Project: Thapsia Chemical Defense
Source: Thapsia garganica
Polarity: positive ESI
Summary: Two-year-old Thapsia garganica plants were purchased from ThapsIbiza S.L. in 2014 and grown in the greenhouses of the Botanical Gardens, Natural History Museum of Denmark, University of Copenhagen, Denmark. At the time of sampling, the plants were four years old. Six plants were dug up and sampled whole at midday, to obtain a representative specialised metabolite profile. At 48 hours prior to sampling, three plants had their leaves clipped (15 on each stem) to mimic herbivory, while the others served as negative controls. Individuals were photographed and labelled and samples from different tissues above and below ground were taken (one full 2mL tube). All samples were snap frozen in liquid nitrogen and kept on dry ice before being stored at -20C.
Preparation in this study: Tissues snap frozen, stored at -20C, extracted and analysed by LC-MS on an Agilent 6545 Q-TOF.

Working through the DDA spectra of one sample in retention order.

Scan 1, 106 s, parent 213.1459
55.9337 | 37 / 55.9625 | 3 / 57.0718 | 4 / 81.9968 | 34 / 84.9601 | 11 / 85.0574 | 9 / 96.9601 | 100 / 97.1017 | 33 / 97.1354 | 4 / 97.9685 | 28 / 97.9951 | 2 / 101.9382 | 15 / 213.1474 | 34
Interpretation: Unassigned.

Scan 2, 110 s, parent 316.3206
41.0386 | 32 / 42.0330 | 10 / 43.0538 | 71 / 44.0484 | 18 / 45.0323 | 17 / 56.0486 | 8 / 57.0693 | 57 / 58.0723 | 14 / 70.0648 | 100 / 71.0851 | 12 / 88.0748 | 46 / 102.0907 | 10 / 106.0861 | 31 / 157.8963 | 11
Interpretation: Ion C19H42NO2+, likely [M+H]+ of C19H41NO2; structure open.
Ranked candidates for C19H41NO2 [M+H]+: 2-[2-hydroxyethyl(pentadecyl)amino]ethanol, CCCCCCCCCCCCCCCN(CCO)CCO, p=44%; 2-[2-hydroxyethyl(13-methyltetradecyl)amino]ethanol, CC(C)CCCCCCCCCCCCN(CCO)CCO, p=4%; something else, p=52%
Assigned peaks: 41.0386 = C3H5+; 42.0330 = C2H4N+; 43.0538 = C3H7+; 44.0484 = C2H6N+; 45.0323 = C2H5O+; 56.0486 = C3H6N+; 57.0693 = C4H9+; 70.0648 = C4H8N+; 71.0851 = C5H11+; 88.0748 = C4H10NO+; 102.0907 = C5H12NO+; 106.0861 = C4H12NO2+

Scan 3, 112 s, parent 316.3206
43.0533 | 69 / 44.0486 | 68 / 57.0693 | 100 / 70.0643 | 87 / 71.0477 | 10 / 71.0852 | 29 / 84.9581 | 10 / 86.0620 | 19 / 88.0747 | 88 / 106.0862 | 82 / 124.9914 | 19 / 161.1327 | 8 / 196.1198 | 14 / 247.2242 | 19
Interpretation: The ion is C19H42NO2+.
Assigned peaks: 43.0533 = C3H7+; 57.0693 = C4H9+; 71.0477 = C4H7O+; 71.0852 = C5H11+

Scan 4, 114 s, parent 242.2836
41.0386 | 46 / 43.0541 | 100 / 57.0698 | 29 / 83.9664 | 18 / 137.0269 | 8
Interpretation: The ion is C16H36N+.
Assigned peaks: 41.0386 = C3H5+; 43.0541 = C3H7+; 57.0698 = C4H9+

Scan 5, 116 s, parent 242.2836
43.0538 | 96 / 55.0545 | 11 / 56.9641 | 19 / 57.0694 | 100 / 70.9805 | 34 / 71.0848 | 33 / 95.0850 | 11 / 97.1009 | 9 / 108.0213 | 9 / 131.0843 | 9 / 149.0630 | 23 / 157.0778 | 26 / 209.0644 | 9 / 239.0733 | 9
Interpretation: The ion is C16H36N+. Likely class: Organonitrogen compounds.
Assigned peaks: 43.0538 = C3H7+; 55.0545 = C4H7+; 57.0694 = C4H9+; 71.0848 = C5H11+; 97.1009 = C7H13+

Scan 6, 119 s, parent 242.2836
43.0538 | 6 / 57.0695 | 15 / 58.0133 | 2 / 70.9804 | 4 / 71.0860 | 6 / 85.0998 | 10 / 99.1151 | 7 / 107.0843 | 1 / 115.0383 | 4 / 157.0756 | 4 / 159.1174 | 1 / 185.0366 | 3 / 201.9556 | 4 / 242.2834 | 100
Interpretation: The ion is C16H36N+.
Assigned peaks: 43.0538 = C3H7+; 57.0695 = C4H9+; 71.0860 = C5H11+; 85.0998 = C6H13+; 242.2834 = C16H36N+ precursor

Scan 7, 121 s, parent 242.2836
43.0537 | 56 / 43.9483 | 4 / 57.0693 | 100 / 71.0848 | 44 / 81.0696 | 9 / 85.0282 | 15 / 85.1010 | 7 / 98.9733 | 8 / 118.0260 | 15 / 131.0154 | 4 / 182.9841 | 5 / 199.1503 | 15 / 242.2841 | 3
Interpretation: The ion is C16H36N+.
Assigned peaks: 43.0537 = C3H7+; 57.0693 = C4H9+; 71.0848 = C5H11+; 85.1010 = C6H13+; 242.2841 = C16H36N+ precursor

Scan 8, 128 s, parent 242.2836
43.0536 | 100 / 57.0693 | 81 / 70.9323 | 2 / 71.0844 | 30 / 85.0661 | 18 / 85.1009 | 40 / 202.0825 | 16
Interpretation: The ion is C16H36N+. Likely class: Organonitrogen compounds.
Assigned peaks: 43.0536 = C3H7+; 57.0693 = C4H9+; 71.0844 = C5H11+; 85.1009 = C6H13+

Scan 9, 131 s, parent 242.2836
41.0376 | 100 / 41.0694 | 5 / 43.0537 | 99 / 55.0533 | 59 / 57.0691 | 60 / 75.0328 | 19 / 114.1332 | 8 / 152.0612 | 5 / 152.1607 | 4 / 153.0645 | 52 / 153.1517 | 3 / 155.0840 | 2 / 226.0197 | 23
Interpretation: The ion is C16H36N+.
Assigned peaks: 41.0376 = C3H5+; 43.0537 = C3H7+; 55.0533 = C4H7+; 57.0691 = C4H9+

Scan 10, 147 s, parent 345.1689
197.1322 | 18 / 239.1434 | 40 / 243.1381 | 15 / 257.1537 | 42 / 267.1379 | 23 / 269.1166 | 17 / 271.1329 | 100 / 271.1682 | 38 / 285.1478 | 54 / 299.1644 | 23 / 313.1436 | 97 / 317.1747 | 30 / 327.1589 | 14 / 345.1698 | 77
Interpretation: Ion formula probably C20H25O5+.
Assigned peaks: 197.1322 = C15H17+; 239.1434 = C17H19O+; 243.1381 = C16H19O2+; 257.1537 = C17H21O2+ (loss of C3H4O3); 267.1379 = C18H19O2+ (loss of C2H6O3); 269.1166 = C17H17O3+ (loss of C3H8O2); 271.1329 = C17H19O3+ (loss of C3H6O2); 271.1682 = C18H23O2+ (loss of C2H2O3); 285.1478 = C18H21O3+ (loss of C2H4O2); 299.1644 = C19H23O3+ (loss of CH2O2); 313.1436 = C19H21O4+ (loss of CH4O); 317.1747 = C19H25O4+ (loss of CO); 327.1589 = C20H23O4+ (loss of H2O); 345.1698 = C20H25O5+ precursor

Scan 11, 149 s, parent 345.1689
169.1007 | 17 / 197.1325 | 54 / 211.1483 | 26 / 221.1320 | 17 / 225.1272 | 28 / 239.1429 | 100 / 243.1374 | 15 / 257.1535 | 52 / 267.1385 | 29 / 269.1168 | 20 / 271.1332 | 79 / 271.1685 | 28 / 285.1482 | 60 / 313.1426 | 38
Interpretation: Ion formula probably C20H25O5+.
Assigned peaks: 169.1007 = C13H13+; 197.1325 = C15H17+; 211.1483 = C16H19+; 221.1320 = C17H17+; 225.1272 = C16H17O+; 239.1429 = C17H19O+; 243.1374 = C16H19O2+; 257.1535 = C17H21O2+ (loss of C3H4O3); 267.1385 = C18H19O2+ (loss of C2H6O3); 269.1168 = C17H17O3+ (loss of C3H8O2); 271.1332 = C17H19O3+ (loss of C3H6O2); 271.1685 = C18H23O2+ (loss of C2H2O3); 285.1482 = C18H21O3+ (loss of C2H4O2); 313.1426 = C19H21O4+ (loss of CH4O)

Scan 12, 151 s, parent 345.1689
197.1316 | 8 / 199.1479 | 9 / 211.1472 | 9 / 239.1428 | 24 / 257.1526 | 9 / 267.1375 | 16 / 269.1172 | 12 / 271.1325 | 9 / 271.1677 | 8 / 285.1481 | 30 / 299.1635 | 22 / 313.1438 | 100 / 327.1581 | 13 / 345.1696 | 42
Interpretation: Ion formula probably C20H25O5+.
Assigned peaks: 197.1316 = C15H17+; 199.1479 = C15H19+; 211.1472 = C16H19+; 239.1428 = C17H19O+; 257.1526 = C17H21O2+ (loss of C3H4O3); 267.1375 = C18H19O2+ (loss of C2H6O3); 269.1172 = C17H17O3+ (loss of C3H8O2); 271.1325 = C17H19O3+ (loss of C3H6O2); 271.1677 = C18H23O2+ (loss of C2H2O3); 285.1481 = C18H21O3+ (loss of C2H4O2); 299.1635 = C19H23O3+ (loss of CH2O2); 313.1438 = C19H21O4+ (loss of CH4O); 327.1581 = C20H23O4+ (loss of H2O); 345.1696 = C20H25O5+ precursor

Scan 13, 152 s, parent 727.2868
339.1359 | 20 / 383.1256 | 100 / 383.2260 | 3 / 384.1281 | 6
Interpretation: No confident match or formula.

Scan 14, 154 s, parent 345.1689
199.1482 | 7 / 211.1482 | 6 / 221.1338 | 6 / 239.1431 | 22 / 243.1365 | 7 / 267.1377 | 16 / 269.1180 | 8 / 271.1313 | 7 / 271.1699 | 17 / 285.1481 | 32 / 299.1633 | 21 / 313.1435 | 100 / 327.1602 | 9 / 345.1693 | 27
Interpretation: Ion formula probably C20H25O5+.
Assigned peaks: 199.1482 = C15H19+; 211.1482 = C16H19+; 239.1431 = C17H19O+; 243.1365 = C16H19O2+; 267.1377 = C18H19O2+ (loss of C2H6O3); 269.1180 = C17H17O3+ (loss of C3H8O2); 271.1313 = C17H19O3+ (loss of C3H6O2); 271.1699 = C18H23O2+ (loss of C2H2O3); 285.1481 = C18H21O3+ (loss of C2H4O2); 299.1633 = C19H23O3+ (loss of CH2O2); 313.1435 = C19H21O4+ (loss of CH4O); 327.1602 = C20H23O4+ (loss of H2O); 345.1693 = C20H25O5+ precursor

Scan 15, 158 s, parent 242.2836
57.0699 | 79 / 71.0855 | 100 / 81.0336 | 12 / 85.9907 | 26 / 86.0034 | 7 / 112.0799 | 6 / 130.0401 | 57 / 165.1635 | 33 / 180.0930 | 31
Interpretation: The ion is C16H36N+.
Assigned peaks: 57.0699 = C4H9+; 71.0855 = C5H11+

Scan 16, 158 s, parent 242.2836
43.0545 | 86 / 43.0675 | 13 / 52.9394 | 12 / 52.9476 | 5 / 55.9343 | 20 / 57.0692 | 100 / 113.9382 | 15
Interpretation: The ion is C16H36N+. Likely class: Organonitrogen compounds.
Assigned peaks: 43.0545 = C3H7+; 57.0692 = C4H9+

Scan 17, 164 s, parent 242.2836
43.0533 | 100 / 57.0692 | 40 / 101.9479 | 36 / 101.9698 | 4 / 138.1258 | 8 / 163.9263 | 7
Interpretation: The ion is C16H36N+.
Assigned peaks: 43.0533 = C3H7+; 57.0692 = C4H9+

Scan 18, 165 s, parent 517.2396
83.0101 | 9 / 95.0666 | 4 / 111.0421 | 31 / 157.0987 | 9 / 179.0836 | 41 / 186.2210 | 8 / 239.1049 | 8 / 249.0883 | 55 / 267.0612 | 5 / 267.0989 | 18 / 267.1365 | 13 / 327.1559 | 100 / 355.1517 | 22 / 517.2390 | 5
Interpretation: Not annotated.

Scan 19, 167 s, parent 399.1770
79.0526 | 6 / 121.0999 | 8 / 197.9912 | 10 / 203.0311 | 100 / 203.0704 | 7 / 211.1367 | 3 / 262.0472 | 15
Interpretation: The ion is C21H28NaO6+.
Assigned peaks: 121.0999 = C9H13+; 203.0311 = C9H8NaO4+; 203.0704 = C12H11O3+

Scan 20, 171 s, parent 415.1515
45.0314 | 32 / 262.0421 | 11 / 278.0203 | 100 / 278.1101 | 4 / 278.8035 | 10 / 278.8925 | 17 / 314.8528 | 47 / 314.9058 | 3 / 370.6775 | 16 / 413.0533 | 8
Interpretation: No confident match or formula.

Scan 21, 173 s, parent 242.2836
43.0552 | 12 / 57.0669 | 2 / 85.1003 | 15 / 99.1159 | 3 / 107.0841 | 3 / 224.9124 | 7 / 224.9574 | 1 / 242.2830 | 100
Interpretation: The ion is C16H36N+.
Assigned peaks: 43.0552 = C3H7+; 85.1003 = C6H13+; 99.1159 = C7H15+; 242.2830 = C16H36N+ precursor

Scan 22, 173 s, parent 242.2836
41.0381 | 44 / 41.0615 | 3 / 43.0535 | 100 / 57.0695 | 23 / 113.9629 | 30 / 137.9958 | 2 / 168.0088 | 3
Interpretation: The ion is C16H36N+.
Assigned peaks: 41.0381 = C3H5+; 43.0535 = C3H7+; 57.0695 = C4H9+

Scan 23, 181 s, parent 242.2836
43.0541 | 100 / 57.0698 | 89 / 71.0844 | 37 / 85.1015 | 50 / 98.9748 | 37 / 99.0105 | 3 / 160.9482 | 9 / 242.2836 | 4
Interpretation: The ion is C16H36N+. Likely class: Organonitrogen compounds.
Assigned peaks: 43.0541 = C3H7+; 57.0698 = C4H9+; 71.0844 = C5H11+; 85.1015 = C6H13+; 242.2836 = C16H36N+ precursor

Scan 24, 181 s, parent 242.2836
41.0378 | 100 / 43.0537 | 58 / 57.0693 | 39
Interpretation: The ion is C16H36N+.
Assigned peaks: 41.0378 = C3H5+; 43.0537 = C3H7+; 57.0693 = C4H9+

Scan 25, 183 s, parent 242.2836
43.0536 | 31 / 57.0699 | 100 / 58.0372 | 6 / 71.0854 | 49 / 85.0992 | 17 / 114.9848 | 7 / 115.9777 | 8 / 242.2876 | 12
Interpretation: The ion is C16H36N+.
Assigned peaks: 43.0536 = C3H7+; 57.0699 = C4H9+; 71.0854 = C5H11+

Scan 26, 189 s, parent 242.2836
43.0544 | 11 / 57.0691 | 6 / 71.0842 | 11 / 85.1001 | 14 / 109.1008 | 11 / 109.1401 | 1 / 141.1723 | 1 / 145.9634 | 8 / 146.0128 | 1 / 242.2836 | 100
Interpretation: The ion is C16H36N+.
Assigned peaks: 43.0544 = C3H7+; 57.0691 = C4H9+; 71.0842 = C5H11+; 85.1001 = C6H13+; 242.2836 = C16H36N+ precursor

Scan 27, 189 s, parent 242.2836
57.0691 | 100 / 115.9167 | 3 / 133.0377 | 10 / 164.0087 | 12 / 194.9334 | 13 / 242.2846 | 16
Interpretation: The ion is C16H36N+.
Assigned peaks: 57.0691 = C4H9+; 242.2846 = C16H36N+ precursor

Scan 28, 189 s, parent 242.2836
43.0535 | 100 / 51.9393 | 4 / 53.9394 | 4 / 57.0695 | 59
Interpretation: The ion is C16H36N+.
Assigned peaks: 43.0535 = C3H7+; 57.0695 = C4H9+

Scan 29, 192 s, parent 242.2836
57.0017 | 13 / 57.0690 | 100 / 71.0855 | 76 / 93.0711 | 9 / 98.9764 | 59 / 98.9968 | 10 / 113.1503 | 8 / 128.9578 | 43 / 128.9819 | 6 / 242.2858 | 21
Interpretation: The ion is C16H36N+.
Assigned peaks: 57.0690 = C4H9+; 71.0855 = C5H11+; 242.2858 = C16H36N+ precursor

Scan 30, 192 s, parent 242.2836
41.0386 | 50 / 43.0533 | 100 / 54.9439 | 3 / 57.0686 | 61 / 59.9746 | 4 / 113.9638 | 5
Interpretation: The ion is C16H36N+.
Assigned peaks: 41.0386 = C3H5+; 43.0533 = C3H7+; 57.0686 = C4H9+
